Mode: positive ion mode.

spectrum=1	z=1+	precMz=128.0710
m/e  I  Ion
55.0548  0.11  C4H7+ loss of C2H3NO2
56.0500  0.04  C3H6N+ loss of C3H4O2
70.0655  0.08
82.0654  1.00  C5H8N+ loss of CH2O2
83.0494  0.06  C5H7O+ loss of CH3NO
83.0687  0.06
83.0858  0.04
84.0446  0.79  C4H6NO+ loss of C2H4O
84.0810  0.18
86.0065  0.11
86.0602  0.11  C4H8NO+ loss of C2H2O
88.0759  0.08
100.0759  0.11  C5H10NO+ loss of CO
110.0603  0.05  C6H8NO+ loss of H2O
111.9686  0.04
128.0711  0.64  C6H10NO2+ (precursor)
-> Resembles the [M+H-H2O]+ spectrum of 5-aminopentanoate (NCCCCC(=O)O, m/z 100.0757); the precursor differs by +CO. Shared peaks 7, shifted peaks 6. Ion formula C6H10NO2+. The scaffold is a hypothesis. Retention time: 2.0 min.

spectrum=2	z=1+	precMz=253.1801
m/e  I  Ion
67.0546  0.13  C5H7+
69.0702  0.16  C5H9+
81.0701  0.43  C6H9+
93.0700  0.16  C7H9+
95.0856  1.00  C7H11+
97.0649  0.13  C6H9O+
107.0858  0.42  C8H11+
109.1015  0.71  C8H13+
119.0859  0.34  C9H11+
121.1016  0.15  C9H13+
123.1172  0.18  C9H15+
133.1017  0.20  C10H13+
135.1173  0.18  C10H15+
163.1483  0.13
173.1329  0.21  C13H17+ loss of C2H8O3
175.1486  0.27  C13H19+ loss of C2H6O3
189.1644  0.17
191.1436  0.20  C13H19O+ loss of C2H6O2
217.1590  0.25  C15H21O+ loss of 2 H2O
223.1695  0.54
235.1695  0.72  C15H23O2+ loss of H2O
236.1729  0.14
-> Level 3: related to the [M+H-H2O]+ ion of 5-hydroxyculmorin, CC1(C)C(O)CCC2(C)C3C(O)CC2(C)C(O)C31, with +O (+15.9949 Da). (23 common, 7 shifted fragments) Ion formula C15H25O3+. The formula is firmer than the structure. Retention time: 2.1 min.

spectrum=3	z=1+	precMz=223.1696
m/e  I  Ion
67.0546  0.11  C5H7+
72.9374  0.10
81.0701  0.58  C6H9+
84.0809  0.07
93.0701  0.09  C7H9+
95.0857  1.00  C7H11+
96.0891  0.07
107.0858  0.38  C8H11+
109.1015  0.37  C8H13+
113.9641  0.21
120.0813  0.05
121.1016  0.10  C9H13+
123.1172  0.31  C9H15+
131.9747  0.08
141.9591  0.25
159.9694  0.26
161.1326  0.05  C12H17+ loss of C2H6O2
163.1483  0.28  C12H19+ loss of C2H4O2
182.1295  0.10
187.1486  0.06  C14H19+ loss of 2 H2O
205.1592  0.11  C14H21O+ loss of H2O
223.1696  0.26  C14H23O2+ (precursor)
-> Ion formula C14H23O2+; adduct and structure open. Confidence 1.00. Possibly an in-source product of scan 2. Retention time: 2.1 min.

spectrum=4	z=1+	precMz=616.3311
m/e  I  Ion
70.0655  0.22  C4H8N+
72.0811  0.15  C4H10N+
83.0606  0.12  C4H7N2+
84.0446  0.41  C4H6NO+
86.0966  1.00  C5H12N+
101.0712  0.12  C4H9N2O+
102.0552  0.45  C4H8NO2+
129.0664  0.15  C5H9N2O2+
132.1025  0.11  C6H14NO2+
141.0664  0.10  C6H9N2O2+
196.1454  0.50  C10H18N3O+
197.1293  0.62  C10H17N2O2+
214.1557  0.30  C10H20N3O2+
224.1396  0.18  C11H18N3O2+
225.1237  0.24  C11H17N2O3+
226.0825  0.14  C9H12N3O4+
229.1188  0.10  C10H17N2O4+
242.1503  0.19  C11H20N3O3+
244.0933  0.09  C9H14N3O5+
246.1453  0.11  C10H20N3O4+
294.1453  0.14  C14H20N3O4+
371.1928  0.12
-> C26H46N7O10+; most likely C26H45N7O10 as [M+H]+. No structure assigned. Confidence 0.98. Retention time: 2.1 min.

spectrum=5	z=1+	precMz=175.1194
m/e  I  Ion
60.0561  0.54
70.0655  1.00  C4H8N+
72.0812  0.16  C4H10N+
86.0966  0.11  C5H12N+ loss of CH3N3O2
87.0443  0.08  C4H7O2+ loss of C2H8N4
88.0217  0.28
112.0760  0.12
113.0712  0.35  C5H9N2O+ loss of CH6N2O
114.0553  0.12  C5H8NO2+ loss of CH7N3
115.0870  0.15  C5H11N2O+ loss of CH4N2O
116.0710  0.67  C5H10NO2+ loss of CH5N3
125.0030  0.14
128.9511  0.08
130.0327  0.24
130.0658  0.10
130.0981  0.23  C5H12N3O+ loss of CH3NO
134.0605  0.12
146.0606  0.09
147.0638  0.14
158.0924  0.16  C6H12N3O2+ loss of NH3
159.0766  0.53
175.1193  0.75  C6H15N4O2+ (precursor)
-> Ion formula C6H15N4O2+; adduct and structure open. Class: Carboxylic acids and derivatives. May be an in-source fragment. Confidence 1.00. Retention time: 2.2 min.

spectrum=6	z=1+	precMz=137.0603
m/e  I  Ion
56.9653  0.13
81.0701  0.04  C6H9+ loss of C2O2
91.0543  0.73  C7H7+ loss of CH2O2
92.0577  0.06
96.0445  0.03
109.0652  0.05  C7H9O+ loss of CO
110.0604  0.04
119.0496  0.46  C8H7O+ loss of H2O
120.0529  0.05
121.0401  0.03
121.0652  0.03
137.0603  1.00  C8H9O2+ (precursor)
-> C8H9O2+; most likely C8H8O2 as [M+H]+. No structure assigned. Confidence 0.91. Retention time: 2.2 min.
Chance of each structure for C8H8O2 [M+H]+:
Phenylacetic acid, O=C(O)Cc1ccccc1: 0.21
2'-Hydroxyacetophenone, CC(=O)c1ccccc1O: 0.09
3,4-Dihydroxystyrene, C=Cc1ccc(O)c(O)c1: 0.03
not listed: 0.67

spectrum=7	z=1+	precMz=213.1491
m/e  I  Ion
79.0545  0.05  C6H7+
93.0701  0.07  C7H9+
125.0602  0.04  C7H9O2+ loss of C5H12O
133.1017  0.10  C10H13+ loss of C2H8O3
135.1174  1.00  C10H15+ loss of C2H6O3
136.1208  0.12
149.1329  0.08  C11H17+ loss of CH2O2 + H2O
177.1279  0.08  C12H17O+ loss of 2 H2O
195.1388  0.09  C12H19O2+ loss of H2O
-> Ion formula C12H21O3+; adduct and structure open. Confidence 1.00. Retention time: 2.2 min.

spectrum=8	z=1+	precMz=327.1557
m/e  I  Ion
70.0655  0.16  C4H8N+
72.0811  0.06  C4H10N+
84.0809  0.13  C5H10N+
86.0966  0.18  C5H12N+
110.0717  0.06
116.0711  0.08  C5H10NO2+
166.0502  0.12  C8H8NO3+
178.1231  0.27  C11H16NO+
194.1182  0.06  C11H16NO2+
222.1127  0.52  C12H16NO3+
223.1161  0.09
224.1284  0.43  C12H18NO3+
249.1236  0.25  C13H17N2O3+ loss of C2H6O3
250.1077  1.00  C13H16NO4+ loss of C2H7NO2
251.1110  0.16
264.1233  0.28  C14H18NO4+ loss of CH5NO2
267.1341  0.38  C13H19N2O4+ loss of C2H4O2
268.1381  0.06
274.1076  0.42  C15H16NO4+ loss of 2 H2O + NH3
275.1109  0.07
292.1182  0.80  C15H18NO5+ loss of H2O + NH3
293.1216  0.16
-> Ion formula probably C15H23N2O6+. Confidence 0.52. Retention time: 2.4 min.

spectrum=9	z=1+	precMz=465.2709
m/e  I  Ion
70.0655  0.04  C4H8N+
72.0811  0.39  C4H10N+
86.0966  0.53  C5H12N+
120.0811  1.00  C8H10N+
121.0844  0.08
185.1655  0.44  C10H21N2O+
186.1688  0.05
213.1603  0.27  C11H21N2O2+
233.1650  0.05  C14H21N2O+
235.1080  0.07  C12H15N2O3+
253.1185  0.39  C12H17N2O4+
254.1220  0.05
-> Ion formula C23H37N4O6+; adduct and structure open. Class: Polypeptides. Confidence 1.00. Retention time: 2.4 min.

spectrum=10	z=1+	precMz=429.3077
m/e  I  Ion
70.0655  0.19  C4H8N+
72.0811  0.54  C4H10N+
84.0810  0.08  C5H10N+
86.0966  1.00  C5H12N+
87.0999  0.04
110.0715  0.04  C5H8N3+
116.0709  0.05  C5H10NO2+
120.0812  0.11  C8H10N+
136.0763  0.06  C8H10NO+
143.1184  0.11  C7H15N2O+
171.1130  0.06  C8H15N2O2+
171.1495  0.27  C9H19N2O+
173.1289  0.05  C8H17N2O2+
185.1655  0.07  C10H21N2O+
199.1449  0.23  C10H19N2O2+
199.1813  0.07  C11H23N2O+
201.1240  0.05  C9H17N2O3+
203.1397  0.05  C9H19N2O3+
227.1756  0.04  C12H23N2O2+
229.1550  0.04  C11H21N2O3+
231.1706  0.21  C11H23N2O3+
-> C21H41N4O5+; most likely C21H40N4O5 as [M+H]+. No structure assigned. Confidence 0.99. Retention time: 2.4 min.
Chance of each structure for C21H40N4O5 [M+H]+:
CC(C)CC(NC(=O)C(NC(=O)C(N)C(C)C)C(C)C)C(=O)NC(C(=O)O)C(C)C (in silico): 0.09
CCC(C)C(NC(=O)C(NC(=O)C(N)C(C)C)C(C)C)C(=O)NC(C(=O)O)C(C)C (in silico): 0.03
not listed: 0.88

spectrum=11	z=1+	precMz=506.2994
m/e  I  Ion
70.0655  0.08  C4H8N+
72.0811  0.43  C4H10N+
83.0605  0.14  C4H7N2+
84.0446  0.29  C4H6NO+
84.0809  0.06  C5H10N+
86.0966  1.00  C5H12N+
101.0712  0.65  C4H9N2O+
110.0716  0.06  C5H8N3+
117.1025  0.06  C5H13N2O+
120.0812  0.27  C8H10N+
166.0866  0.31  C9H12NO2+
185.1655  0.44  C10H21N2O+
186.1688  0.06
213.1603  0.20  C11H21N2O2+
228.1346  0.12  C10H18N3O3+
231.1131  0.25  C13H15N2O2+
276.1346  0.75  C14H18N3O3+
277.1185  0.44  C14H17N2O4+
277.1375  0.12
278.1221  0.09
294.1450  0.26  C14H20N3O4+
341.2186  0.12  C16H29N4O4+
-> C25H40N5O6+; most likely C25H39N5O6 as [M+H]+. No structure assigned. Class: Polypeptides. Confidence 0.99. Retention time: 2.4 min.
Chance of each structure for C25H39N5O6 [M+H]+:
CCC(C)C(N)C(=O)NC(C(=O)NC(CCC(N)=O)C(=O)NC(Cc1ccccc1)C(=O)O)C(C)C (in silico): 0.20
not listed: 0.80

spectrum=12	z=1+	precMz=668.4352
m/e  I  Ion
70.0655  0.28  C4H8N+
72.0811  0.12  C4H10N+
86.0966  0.42  C5H12N+
130.0504  0.05  C5H8NO3+
147.0768  0.27  C5H11N2O3+
185.1655  0.32  C10H21N2O+
213.1603  0.54  C11H21N2O2+
214.1638  0.06
227.1028  0.06  C10H15N2O4+
244.1294  1.00  C10H18N3O4+
245.1331  0.11
326.2441  0.22  C17H32N3O3+
327.2474  0.04
-> C32H58N7O8+; most likely C32H57N7O8 as [M+H]+. No structure assigned. Confidence 0.93. Retention time: 2.4 min.

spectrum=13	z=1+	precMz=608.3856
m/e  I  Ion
70.0655  0.13
72.0811  0.08
86.0966  0.21
87.0442  0.12  C4H7O2+
89.0598  1.00  C4H9O2+
90.0632  0.05
110.0715  0.07
120.0812  0.07
133.0864  0.57  C6H13O3+
136.0762  0.04
177.1126  0.14  C8H17O4+
-> Ion formula C26H58NO14+; adduct and structure open. Class: Organooxygen compounds. Confidence 0.99. Retention time: 2.5 min.

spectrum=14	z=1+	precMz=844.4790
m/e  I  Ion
70.0655  0.13  C4H8N+
72.0811  0.07  C4H10N+
84.0446  0.12  C4H6NO+
84.0810  0.13  C5H10N+
86.0966  0.57  C5H12N+
102.0551  0.11  C4H8NO2+
120.0811  0.06  C8H10N+
129.1027  0.16  C6H13N2O+
130.0868  0.10  C6H12NO2+
147.1133  0.18  C6H15N2O2+
181.0611  0.06  C8H9N2O3+
183.1134  0.08  C9H15N2O2+
200.1402  0.13  C9H18N3O2+
201.1242  1.00  C9H17N2O3+
202.1277  0.10
216.0983  0.06  C8H14N3O4+
226.0826  0.21  C9H12N3O4+
228.1346  0.08  C10H18N3O3+
229.1187  0.30  C10H17N2O4+
244.0932  0.19  C9H14N3O5+
269.1864  0.08  C14H25N2O3+
358.1612  0.10  C15H24N3O7+
-> C37H66N9O13+; most likely C37H65N9O13 as [M+H]+. No structure assigned. Confidence 0.94. Retention time: 2.5 min.

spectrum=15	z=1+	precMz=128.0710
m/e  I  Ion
55.0548  0.14  C4H7+ loss of C2H3NO2
70.0655  0.06
82.0654  1.00  C5H8N+ loss of CH2O2
83.0686  0.05
84.0446  0.74  C4H6NO+ loss of C2H4O
84.0810  0.15
86.0066  0.18
86.0602  0.13  C4H8NO+ loss of C2H2O
88.0758  0.09
100.0759  0.12  C5H10NO+ loss of CO
110.0603  0.04  C6H8NO+ loss of H2O
111.9686  0.05
128.0710  0.70  C6H10NO2+ (precursor)
-> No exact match. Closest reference: 5-aminopentanoate, NCCCCC(=O)O ([M+H-H2O]+ 100.0757), shifted by +27.9949 (+CO). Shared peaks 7, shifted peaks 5. Ion formula C6H10NO2+. The formula is firmer than the structure. Retention time: 2.5 min.

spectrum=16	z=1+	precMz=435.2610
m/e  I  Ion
70.0655  0.04  C4H8N+
72.0811  0.54  C4H10N+
86.0966  0.61  C5H12N+
120.0812  1.00  C8H10N+
121.0845  0.09
185.1655  0.58  C10H21N2O+
186.1689  0.05
213.1603  0.28  C11H21N2O2+
223.1080  0.61  C11H15N2O3+
224.1116  0.07
233.1651  0.05  C14H21N2O+
348.1235  0.04
-> C22H35N4O5+; most likely C22H34N4O5 as [M+H]+. No structure assigned. Class: Polypeptides. Confidence 1.00. Retention time: 2.5 min.
Chance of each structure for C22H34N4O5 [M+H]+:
CC(C)CC(NC(=O)C(N)C(C)C)C(=O)NC(Cc1ccccc1)C(=O)NCC(=O)O (in silico): 0.12
CCC(C)C(NC(=O)C(N)C(C)C)C(=O)NC(Cc1ccccc1)C(=O)NCC(=O)O (in silico): 0.03
not listed: 0.85

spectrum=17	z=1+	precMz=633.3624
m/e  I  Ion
70.0655  1.00  C4H8N+
72.0811  0.25  C4H10N+
86.0966  0.34  C5H12N+
120.0812  0.11  C8H10N+
133.0613  0.06  C4H9N2O3+
136.0763  0.17  C8H10NO+
140.0713  0.05  C7H10NO2+
148.0761  0.05  C9H10NO+
169.1339  0.78  C9H17N2O+
170.1372  0.07
193.0980  0.14  C10H13N2O2+
197.1293  0.64  C10H17N2O2+
198.1327  0.06
199.1813  0.06  C11H23N2O+
217.1550  0.11  C10H21N2O3+
221.0924  0.05  C11H13N2O3+
287.1394  0.05  C16H19N2O3+
296.1972  0.17  C15H26N3O3+
305.1500  0.12  C16H21N2O4+
318.1453  0.14  C16H20N3O4+
413.2762  0.18  C20H37N4O5+
417.2139  0.07  C21H29N4O5+
-> C31H49N6O8+; most likely C31H48N6O8 as [M+H]+. No structure assigned. Class: Polypeptides. Confidence 0.94. Retention time: 2.5 min.
Chance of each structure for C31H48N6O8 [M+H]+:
CC(C)C(NC(=O)C(NC(=O)C(NC(=O)C1CCCN1C(=O)C(Cc1ccc(O)cc1)NC(=O)CN)C(C)C)C(C)C)C(=O)O (in silico): 0.22
not listed: 0.78

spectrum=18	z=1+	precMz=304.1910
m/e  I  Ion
55.0548  0.08  C4H7+
72.0812  0.02  C4H10N+
81.0701  0.03  C6H9+
83.0494  0.05  C5H7O+
84.0810  0.03  C5H10N+
86.0966  0.07  C5H12N+
93.0702  0.02  C7H9+
101.0600  0.15  C5H9O2+
107.0858  0.02  C8H11+
120.0447  0.02  C7H6NO+
120.0812  0.02  C8H10N+
135.0684  0.07  C8H9NO+•
136.0764  0.03  C8H10NO+
164.0709  0.03  C9H10NO2+
180.1025  0.11  C10H14NO2+
193.1108  0.02
204.1390  0.36  C13H18NO+
205.1422  0.05
220.0972  0.11  C12H14NO3+ loss of C6H12
235.1207  0.12  C13H17NO3+•
236.1242  0.02
304.1912  1.00  C18H26NO3+ (precursor)
-> Ion formula C18H26NO3+; adduct and structure open. Confidence 0.94. Retention time: 2.5 min.

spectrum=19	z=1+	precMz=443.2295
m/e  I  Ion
60.0561  0.15
70.0655  0.09  C4H8N+
72.0811  0.82  C4H10N+
86.0966  0.44  C5H12N+
97.0762  0.14  C5H9N2+
107.0494  0.09  C7H7O+
114.1030  1.00  C5H12N3+
115.1063  0.06
131.1297  0.48  C5H15N4+
185.1655  0.12  C10H21N2O+
213.1603  0.09  C11H21N2O2+
225.0912  0.19  C15H13O2+
231.1705  0.08  C11H23N2O3+
234.1492  0.06  C14H20NO2+
260.1284  0.06  C15H18NO3+
267.1019  0.13  C17H15O3+
285.1121  0.06  C17H17O4+
303.1344  0.05  C16H19N2O4+
319.1769  0.05  C16H23N4O3+
384.1806  0.05  C22H26NO5+ loss of CH5N3
425.2191  0.07  C23H29N4O4+ loss of H2O
443.2294  0.93  C23H31N4O5+ (precursor)
-> C23H31N4O5+; most likely C23H30N4O5 as [M+H]+. No structure assigned. Confidence 0.98. Retention time: 2.6 min.

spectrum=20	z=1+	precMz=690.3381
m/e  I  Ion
70.0655  0.34  C4H8N+
72.0812  0.06  C4H10N+
86.0966  0.14  C5H12N+
116.0710  0.14  C5H10NO2+
213.1240  1.00  C10H17N2O3+
214.1276  0.09
301.1220  0.05  C13H21N2O4S+
311.1066  0.04
329.1169  0.06  C14H21N2O5S+
-> Ion formula C30H52N5O11S+; adduct and structure open. Confidence 0.91. Retention time: 2.6 min.

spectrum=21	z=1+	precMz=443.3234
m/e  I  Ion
70.0655  0.14  C4H8N+
72.0811  0.80  C4H10N+
84.0810  0.08  C5H10N+
86.0966  1.00  C5H12N+
87.1000  0.06
110.0716  0.09  C5H8N3+
114.1030  0.13  C5H12N3+
120.0812  0.07  C8H10N+
130.0869  0.05  C6H12NO2+
131.1297  0.06  C5H15N4+
132.1024  0.04  C6H14NO2+
136.0764  0.09  C8H10NO+
171.1496  0.08  C9H19N2O+
173.1286  0.04  C8H17N2O2+
185.1655  0.37  C10H21N2O+
199.1449  0.08  C10H19N2O2+
213.1603  0.30  C11H21N2O2+
231.1707  0.22  C11H23N2O3+
245.1863  0.06  C12H25N2O3+
-> C22H43N4O5+; most likely C22H42N4O5 as [M+H]+. No structure assigned. Class: Polypeptides. Confidence 0.99. Retention time: 2.6 min.

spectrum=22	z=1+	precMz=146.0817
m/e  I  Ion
64.9277  0.12
72.0811  0.10  C4H10N+ loss of C2H2O3
81.0146  0.23
81.0337  0.21  C5H5O+ loss of CH7NO2
83.0494  0.12  C5H7O+ loss of CH5NO2
84.0446  0.71  C4H6NO+ loss of C2H6O2
84.0810  1.00  C5H10N+ loss of CH2O3
86.0602  0.17  C4H8NO+ loss of C2H4O2
86.0966  0.18
90.0197  0.12  C2H4NO3+ loss of C4H8
100.0758  0.25  C5H10NO+ loss of CH2O2
100.1123  0.25
102.0552  0.21  C4H8NO2+ loss of C2H4O
105.0702  0.10
111.0444  0.11  C6H7O2+ loss of H2O + NH3
118.0655  0.90
122.0196  0.10
123.9648  0.76
128.0711  0.19  C6H10NO2+ loss of H2O
130.0505  0.30  C5H8NO3+ loss of CH4
130.0868  0.40
146.0816  0.23  C6H12NO3+ (precursor)
-> C6H12NO3+; most likely C6H11NO3 as [M+H]+. No structure assigned. Confidence 0.90. Retention time: 2.6 min.

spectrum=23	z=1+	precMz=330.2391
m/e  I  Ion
70.0655  0.05  C4H8N+
72.0811  0.06  C4H10N+
84.0811  0.04  C5H10N+
86.0966  1.00  C5H12N+
87.1000  0.05
110.0716  0.04  C5H8N3+
120.0813  0.08  C8H10N+
146.1181  0.44  C7H16NO2+
157.1338  0.73  C8H17N2O+
158.1370  0.06
185.1291  0.20  C9H17N2O2+
-> C16H32N3O4+; most likely C16H31N3O4 as [M+H]+. No structure assigned. Class: Polypeptides. Confidence 0.99. Retention time: 2.7 min.

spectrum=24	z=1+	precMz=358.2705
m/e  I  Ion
69.0702  0.04  C5H9+
70.0655  0.05  C4H8N+
72.0812  0.06  C4H10N+
81.0702  0.06  C6H9+
84.0810  0.06  C5H10N+
85.0286  0.04  C4H5O2+
86.0966  1.00  C5H12N+
87.0999  0.05
93.0701  0.06  C7H9+
95.0857  0.06  C7H11+
107.0858  0.06  C8H11+
109.0651  0.06  C7H9O+
109.1015  0.06  C8H13+
111.0807  0.05  C7H11O+
120.0813  0.04  C8H10N+
121.1016  0.06  C9H13+
123.1172  0.04  C9H15+
170.0603  0.10  C11H8NO+
187.1440  0.05  C9H19N2O2+
199.1813  0.37  C11H23N2O+
227.1757  0.13  C12H23N2O2+
245.1864  0.05  C12H25N2O3+
-> C18H36N3O4+; most likely C18H35N3O4 as [M+H]+. No structure assigned. Confidence 0.93. Retention time: 2.7 min.

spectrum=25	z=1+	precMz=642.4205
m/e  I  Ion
70.0655  0.19  C4H8N+
72.0811  0.16  C4H10N+
84.0446  0.15  C4H6NO+
86.0966  1.00  C5H12N+
87.0555  0.06  C3H7N2O+
87.1000  0.05
101.0712  0.16  C4H9N2O+
118.0866  0.10  C5H12NO2+
120.0812  0.15  C8H10N+
131.1184  0.07  C6H15N2O+
136.0763  0.08  C8H10NO+
157.1337  0.19  C8H17N2O+
182.1294  0.04  C9H16N3O+
183.1135  0.07  C9H15N2O2+
185.1292  0.21  C9H17N2O2+
200.1404  0.06  C9H18N3O2+
207.1135  0.08  C11H15N2O2+
228.1347  0.04  C10H18N3O3+
242.1502  0.22  C11H20N3O3+
298.2128  0.06  C15H28N3O3+
327.2030  0.05
426.2717  0.05  C20H36N5O5+
-> C30H56N7O8+; most likely C30H55N7O8 as [M+H]+. No structure assigned. Class: Carboxylic acids and derivatives. Confidence 0.96. Retention time: 2.7 min.

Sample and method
Organism: Mus musculus
Acquired on: Q Exactive
Sample metadata: material: feces
Dataset: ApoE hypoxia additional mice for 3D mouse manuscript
Tags: bile acids, murine
